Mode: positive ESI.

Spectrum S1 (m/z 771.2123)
207.0649;999 <C11H11O4+>
208.0685;182
175.0399;131
369.1161;82 <C17H21O9+>
367.0798;63 <C20H15O7+>
263.1349;63
705.1770;54 <C36H33O15+ loss of CH6O3>
283.0578;51
735.1948;50
313.0678;44
323.1630;44 <C21H23O3+>
736.1920;44
173.0626;42
337.0638;41
427.1025;37
249.0748;36
651.1590;36
681.1721;35
633.1487;33
615.1549;33
457.1049;32
355.0810;31
753.2087;31
156.0800;30
615.1317;30
379.0854;29
190.0469;28
333.0977;26
470.2112;26
120.0823;26
385.0836;25
718.1802;25
543.1262;25
315.0791;25
235.0626;24
627.1478;23
Call: Ion formula C37H39O18+; adduct and structure open. RT = 222 s

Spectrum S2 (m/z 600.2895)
147.0428;999 <C9H7O2+>
204.1010;735 <C12H14NO2+>
273.1578;627 <C16H21N2O2+>
177.0531;623 <C8H7N3O2+•>
180.1010;478 <C10H14NO2+>
150.0917;401 <C9H12NO+>
275.1754;394 <C16H23N2O2+>
370.2126;372
400.2165;344
216.1235;323
198.1108;244
516.2492;230 <C30H34N3O5+ loss of CH8O4>
234.1355;219 <C13H18N2O2+•>
546.2570;216 <C31H36N3O6+ loss of 3 H2O>
292.2057;211 <C21H26N+>
382.2117;178 <C22H28N3O3+>
418.2329;166 <C22H32N3O5+>
205.1068;162
547.2649;154 <C28H39N2O9+ loss of C3H3N>
438.2358;148 <C25H32N3O4+>
304.2047;132 <C22H26N+>
401.2292;121 <C22H31N3O4+•>
148.0460;118
352.1978;118 <C18H28N2O5+•>
207.0609;114 <C6H11N2O6+>
276.1723;113 <C17H24O3+•>
582.2769;105 <C31H40N3O8+ loss of H2O>
221.1275;102 <C12H17N2O2+>
454.2599;100
119.0522;99
265.1491;97
217.1268;96
371.2124;95
111.0461;94
181.1016;86
209.0824;86
Call: C31H42N3O9+; most likely C31H41N3O9 as [M+H]+. No structure assigned. RT = 222 s.
Structure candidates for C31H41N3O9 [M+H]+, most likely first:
  O=C(C=Cc1ccc(O)cc1)NCCCN(CCCCNCC(=O)C(O)C(O)C(O)CO)C(=O)C=Cc1ccc(O)cc1 (in silico) 15%
  not listed 85%

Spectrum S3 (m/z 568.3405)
184.0725;999 <C5H15NO4P+>
104.1078;282
315.2390;114
191.1146;104
185.0821;79
202.1533;68
137.1223;58
168.1835;44
464.3253;40
175.0529;39
216.0765;39
217.0891;37
215.1727;36
163.1043;36
352.3114;34
86.1000;33
225.0898;32
167.1423;32
351.1529;32
181.0560;31
203.1396;31
152.1044;31
239.1381;31
104.0801;30
247.1124;30
313.2154;30
133.1050;29
151.1150;29
212.0848;29
283.1768;29
175.1479;29
242.0861;29
Call: LPC 22:6, C30H50NO7P, [M+H]+; lysophosphatidylcholine by its class-specific fragments. RT = 387 s

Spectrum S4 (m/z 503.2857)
213.1595;999 <C11H21N2O2+>
120.0803;239 <C8H10N+>
169.1321;234 <C9H17N2O+>
241.1549;228 <C12H21N2O3+>
116.0703;213 <C5H10NO2+>
263.1393;186 <C14H19N2O3+>
214.1615;182
112.1112;116 <C7H14N+>
126.1287;80
86.0963;68 <C5H12N+>
100.0769;53
197.1273;52 <C10H17N2O2+>
242.1582;49
127.0854;48 <C6H11N2O+>
231.1180;42
124.1146;41
152.1057;38
134.0963;35
162.0550;34
170.1395;30
177.0555;29
147.0435;28
103.0571;27
230.1209;26
247.1753;26
93.0696;25
84.0801;25
183.1208;23
215.1527;22
287.1686;22
311.0782;20
209.1891;20
Call: Ion formula C26H39N4O6+; adduct and structure open. RT = 253 s

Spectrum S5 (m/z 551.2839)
151.0755;999 <C9H11O2+>
191.1068;453 <C12H15O2+>
175.0779;256
217.0845;193 <C13H13O3+>
205.1221;181 <C13H17O2+>
247.0958;145 <C14H15O4+>
152.0784;112
216.0792;106
193.1583;98 <C13H21O+>
192.1093;72
177.0905;69 <C11H13O2+>
291.0873;57
141.0166;57
130.0879;52
255.1011;47 <C16H15O3+>
218.0919;44
248.1018;39
231.1341;39
203.1042;35
147.1161;32
357.2431;32
107.0873;30
249.1130;30
105.0692;27
273.0747;27
176.0757;27
165.0841;26
377.2362;26
162.1012;26
143.0825;25
394.2999;25
211.0509;24
175.1501;24
153.0805;23
219.1741;22
372.2567;22
Call: Ion formula C29H43O10+; adduct and structure open. Another ion of the same compound would help confirm this. RT = 345 s

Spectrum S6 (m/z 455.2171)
177.0547;999 <C10H9O3+>
145.0276;393 <C9H5O2+>
178.0568;111
117.0322;64 <C8H5O+>
149.0579;52
279.1703;40
146.0331;29
Call: C25H31N2O6+; most likely C25H30N2O6 as [M+H]+. No structure assigned. Likely class: Cinnamic acids and derivatives. RT = 271 s.
Structure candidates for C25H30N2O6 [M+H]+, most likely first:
  COc1cc(C=CC(=O)NCCCCCNC(=O)C=Cc2ccc(O)c(OC)c2)ccc1O (in silico) 21%
  not listed 79%

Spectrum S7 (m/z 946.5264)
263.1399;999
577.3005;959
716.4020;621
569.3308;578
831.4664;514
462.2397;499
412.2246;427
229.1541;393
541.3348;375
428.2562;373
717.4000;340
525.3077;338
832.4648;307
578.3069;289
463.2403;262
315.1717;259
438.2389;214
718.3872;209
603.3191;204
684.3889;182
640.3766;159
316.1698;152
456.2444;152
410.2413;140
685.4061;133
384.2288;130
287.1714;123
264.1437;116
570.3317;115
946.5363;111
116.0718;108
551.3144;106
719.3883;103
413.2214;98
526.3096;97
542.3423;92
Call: No confident match or formula. RT = 373 s

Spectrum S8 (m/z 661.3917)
215.1384;999 <C10H19N2O3+>
261.1596;422 <C15H21N2O2+>
233.1630;380 <C12H19N5+•>
302.1712;300
120.0805;285 <C8H10N+>
216.1429;187
185.0933;133 <C11H11N3+•>
360.2303;105 <C25H30NO+>
190.0548;96
187.1130;88
177.0557;82
234.1705;80 <C12H20N5+>
157.0992;72
183.1121;68 <C9H15N2O2+>
147.0421;65
235.1033;59 <C7H15N4O5+>
401.2439;58 <C23H33N2O4+>
447.2654;56
162.0573;55
303.1767;49
204.0966;46 <C7H14N3O4+>
213.1647;44
119.0812;42 <C4H11N2O2+>
211.1424;42
448.2668;39
135.0818;37
146.0586;36
116.0717;35
181.0477;35
434.1459;35
173.1218;34
420.2721;34
167.0784;33
184.0715;33
371.2134;33
284.1619;32
Call: C33H53N6O8+; most likely C33H52N6O8 as [M+H]+. No structure assigned. Likely class: Polypeptides. RT = 239 s.
Structure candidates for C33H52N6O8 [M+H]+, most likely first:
  CC(C)CC(NC(=O)C(N)Cc1ccccc1)C(=O)NC(C(=O)NC(CO)C(=O)N1CCCC1C(=O)NC(C(=O)O)C(C)C)C(C)C (in silico) 9%
  CCC(C)C(NC(=O)C(N)Cc1ccccc1)C(=O)NC(C(=O)NC(CO)C(=O)N1CCCC1C(=O)NC(C(=O)O)C(C)C)C(C)C (in silico) 5%
  not listed 86%

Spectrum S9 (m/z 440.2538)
147.0437;999 <C9H7O2+>
206.1168;979 <C12H16NO2+>
207.1181;139
149.0608;120
197.1298;111
204.0993;109
107.0512;108
218.1153;107
119.0497;104 <C8H7O+>
116.0687;103
294.2214;97 <C21H28N+>
223.1457;84
148.0467;76
277.1906;62 <C16H25N2O2+>
205.1333;60 <C12H17N2O+>
201.0528;56
184.0747;55 <C12H10NO+>
295.2165;52 <C20H27N2+>
146.0600;49 <C9H8NO+>
120.0805;46 <C8H10N+>
265.0968;44 <C16H13N2O2+>
117.0716;42
145.0323;41
440.2481;40 <precursor>
205.1038;39
199.1455;39
148.0252;36
86.0962;35
173.1086;35
130.0633;34
134.0988;32
182.0936;32
225.1168;32
323.0880;31
193.0647;31
423.2402;30
Call: C25H34N3O4+; most likely C25H33N3O4 as [M+H]+. No structure assigned. Likely class: Cinnamic acids and derivatives. RT = 217 s.
Structure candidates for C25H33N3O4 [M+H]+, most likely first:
  NCCCCN(CCCNC(=O)CCc1ccc(O)cc1)C(=O)C=Cc1ccc(O)cc1 (in silico) 13%
  O=C(C=Cc1ccc(O)cc1)NCCCCNCCCNC(=O)CCc1ccc(O)cc1 (in silico) 9%
  not listed 78%

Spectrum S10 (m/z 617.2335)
177.0547;999 <C10H9O3+>
178.0583;222
265.1526;181
145.0285;145 <C9H5O2+>
147.0446;87 <C9H7O2+>
540.0036;65
152.0706;61 <C8H10NO2+>
441.1927;61
263.1354;59
204.1011;54 <C12H14NO2+>
339.1143;52
477.9920;50
163.0395;46 <C9H7O3+>
307.1289;43 <C15H19N2O5+>
558.0099;40
234.1289;37
291.1391;36
263.1009;35
266.1639;31
188.0599;31
216.1269;30
282.1077;30
355.1448;30
393.9698;30
246.1065;30
201.1186;29
295.1642;29
387.1961;29
206.0388;26
207.0688;26
292.2107;26
500.2747;26
442.1883;26
180.0914;25
181.0955;25
89.0386;25
Call: Ion formula C30H37N2O12+; adduct and structure open. RT = 214 s

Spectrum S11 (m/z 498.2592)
177.0547;999 <C10H9O3+>
234.1131;241
145.0281;232 <C9H5O2+>
322.2100;180
178.0581;128
305.1855;102 <C17H25N2O3+>
235.1133;52
323.2157;43
251.1359;38
149.0581;35
146.0613;27
496.2572;24
304.1964;22
248.1342;21
146.0305;21
179.0558;21
162.0520;20
Call: Formula C27H35N3O6, ion [M+H]+. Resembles Di-feruloyl-spermidine (COc1cc(C=CC(=O)NCCCCNCCCNC(=O)C=Cc2ccc(O)c(OC)c2)ccc1O) but not peak for peak; possibly an isomer. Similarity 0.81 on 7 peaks. RT = 228 s

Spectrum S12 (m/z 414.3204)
85.0274;999 <C4H5O2+>
109.1006;209 <C8H13+>
107.0870;197
119.0853;174 <C9H11+>
144.1027;167
147.1122;148
93.0693;133 <C7H9+>
121.1005;133 <C9H13+>
159.1181;129
221.1547;127
145.1033;116
414.3183;111 <precursor>
137.0949;103 <C9H13O+>
184.0732;92
170.1031;89
168.1027;87
222.1550;83
105.0705;79 <C8H9+>
185.1335;79
133.1034;76
145.0633;70
175.1419;69
171.1165;67 <C13H15+>
134.1019;66
239.1291;58
83.0506;56
122.0720;56
145.0248;56
148.0425;55
161.1297;55
254.2105;55 <C15H28NO2+>
96.0876;52
74.9808;51
139.1058;51
358.2686;50
123.0990;49
Call: Level 3: CAR 16:1;O | C23H43NO5 | [M+H]+. RT = 333 s

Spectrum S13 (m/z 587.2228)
177.0550;999 <C10H9O3+>
147.0434;219 <C9H7O2+>
178.0588;132
145.0285;113 <C9H5O2+>
265.1558;49
235.1432;47 <C13H19N2O2+>
248.1302;28
184.0778;25
236.1444;21
441.1934;21
Call: Ion formula C29H35N2O11+; adduct and structure open. RT = 227 s

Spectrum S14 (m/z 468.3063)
110.0717;999 <C5H8N3+>
156.0764;640 <C6H10N3O2+>
468.3073;327 <precursor>
422.2990;255 <C23H40N3O4+ loss of CH2O2>
111.0744;90
157.0793;90
423.3061;81
93.0437;66 <C5H5N2+>
109.1021;50
147.0447;47
111.0551;42 <C5H7N2O+>
95.0598;39
161.1308;38
225.1573;38
165.1240;38
277.2162;36
110.0391;35
119.0848;32
112.0868;31
229.1575;29
171.1152;28
181.1303;28
227.1378;27
193.0980;27
131.0836;26
135.1161;26
259.2117;25
339.2219;25
208.0774;24
265.1330;24
178.1155;24
83.0643;23
335.2742;23
133.1064;22
249.2297;22
138.0982;21
Call: Ion formula C24H42N3O6+; adduct and structure open. RT = 268 s.
Structure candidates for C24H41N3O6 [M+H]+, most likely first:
  O=C(O)CCCCCCCCCCCCCCCC(O)C(=O)NC(Cc1cnc[nH]1)C(=O)O (in silico) 10%
  CCCCCCCCC1OOC(CCCCCCCC(=O)NC(Cc2cnc[nH]2)C(=O)O)O1 (in silico) 5%
  not listed 85%

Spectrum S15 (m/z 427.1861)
177.0547;999 <C10H9O3+>
145.0281;478 <C9H5O2+>
163.0398;272
178.0588;116
117.0329;90 <C8H5O+>
149.0615;56
135.0427;39
164.0454;34
146.0329;33
265.1551;31
86.0969;30
234.1171;23
110.0743;23
146.0603;22
179.0636;21
145.1014;20
Call: C23H27N2O6+; most likely C23H26N2O6 as [M+H]+. No structure assigned. RT = 244 s.
Structure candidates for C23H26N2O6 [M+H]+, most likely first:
  COc1cc(C=CC(=O)NCCCCNC(=O)C=Cc2ccc(O)c(O)c2)ccc1O (in silico) 20%
  not listed 80%

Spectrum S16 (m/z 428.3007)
85.0285;999 <C4H5O2+>
249.1834;649 <C16H25O2+>
144.1033;624
133.1011;536 <C10H13+>
428.2996;464 <precursor>
171.1146;333
121.1010;319 <C9H13+>
137.0959;294 <C9H13O+>
203.1795;293 <C15H23+>
109.0994;279
119.0854;267 <C9H11+>
107.0846;263 <C8H11+>
93.0687;259 <C7H9+>
213.1648;259
145.1014;244 <C11H13+>
135.1106;228
111.0783;181
221.1887;161 <C15H25O+>
151.1147;155
161.1313;145 <C12H17+>
91.0554;136
165.0924;136
231.1743;134 <C16H23O+>
133.0785;133
149.1252;132
81.0741;130
147.1172;128 <C11H15+>
232.1745;128
131.0865;125
105.0658;110
122.1081;110
134.1050;105
95.0881;104
92.0575;101
333.1996;101
187.1491;99
Call: Ion formula C23H42NO6+; adduct and structure open. RT = 326 s

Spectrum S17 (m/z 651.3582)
359.1962;999 <C20H27N2O4+>
387.1895;780 <C21H27N2O5+>
341.1862;659 <C20H25N2O3+>
264.1232;587 <C14H18NO4+>
369.1806;558 <C21H25N2O4+>
339.1696;511 <C20H23N2O3+>
282.1353;490 <C17H18N2O2+•>
311.1761;465
229.1537;420 <C11H21N2O3+>
377.2056;419 <C20H29N2O5+>
482.2648;305 <C29H38O6+•>
452.2548;300 <C28H36O5+•>
500.2773;283
405.2010;267 <C21H29N2O6+>
261.1604;220
116.0702;189 <C5H10NO2+>
395.2194;185
597.3293;182
342.1921;172
360.1982;171
351.1711;152 <C24H21N3+•>
388.1905;138
263.1387;137 <C14H19N2O3+>
233.1627;136
212.1265;131 <C9H16N4O2+•>
518.2871;125
483.2684;123
370.1845;117
265.1288;111
423.2099;108 <C21H31N2O7+>
453.2580;100
230.1376;95 <C11H20NO4+>
406.2019;95
340.1740;92
501.2787;85
378.2148;85
Call: C32H51N4O10+; most likely C32H50N4O10 as [M+H]+. No structure assigned. Likely class: Carboxylic acids and derivatives. RT = 241 s.
Structure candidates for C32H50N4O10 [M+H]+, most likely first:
  CC(C)CC(NC(=O)C(Cc1ccccc1)NCC(=O)C(O)C(O)C(O)CO)C(=O)NC(CC(C)C)C(=O)N1CCCC1C(=O)O (in silico) 18%
  not listed 82%

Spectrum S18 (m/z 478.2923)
337.2738;999 <C21H37O3+>
308.2937;935 <C20H38NO+>
306.2792;397 <C20H36NO+>
184.0703;357
104.1065;258 <C5H14NO+>
98.9851;170
338.2719;152
109.1010;137 <C8H13+>
133.1011;120 <C10H13+>
107.0844;117 <C8H11+>
137.1319;117 <C10H17+>
245.2253;107 <C18H29+>
81.0696;100 <C6H9+>
95.0829;97
98.0624;91
142.0264;89 <C2H9NO4P+>
309.2976;87
93.0710;80
119.0864;78
147.1162;78 <C11H15+>
121.1046;70
149.1357;69
263.2324;64
175.1433;63
105.0690;58 <C8H9+>
185.1340;51
216.0600;51
125.0044;50
148.1164;49
306.2266;47
163.1502;45
339.2836;43
192.1828;42
109.0242;42
173.1327;40
97.0635;39
Call: Ion formula C23H45NO7P+; adduct and structure open. RT = 383 s

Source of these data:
Species: Mus musculus
MS platform: maXis
Study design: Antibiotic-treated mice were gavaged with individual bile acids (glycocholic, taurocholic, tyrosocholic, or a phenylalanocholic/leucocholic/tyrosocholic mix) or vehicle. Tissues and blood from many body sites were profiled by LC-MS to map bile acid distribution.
This injection: health: healthy; extract: methanol-water (7:3); material: feces; background: antibiotic treated (ampicillin, vancomycin, neomycin, metronidazole); treatment: vehicle gavage; method: C18 reverse phase, ESI positive, maXis Impact HD
Title: Antibiotic Mice All Tissue
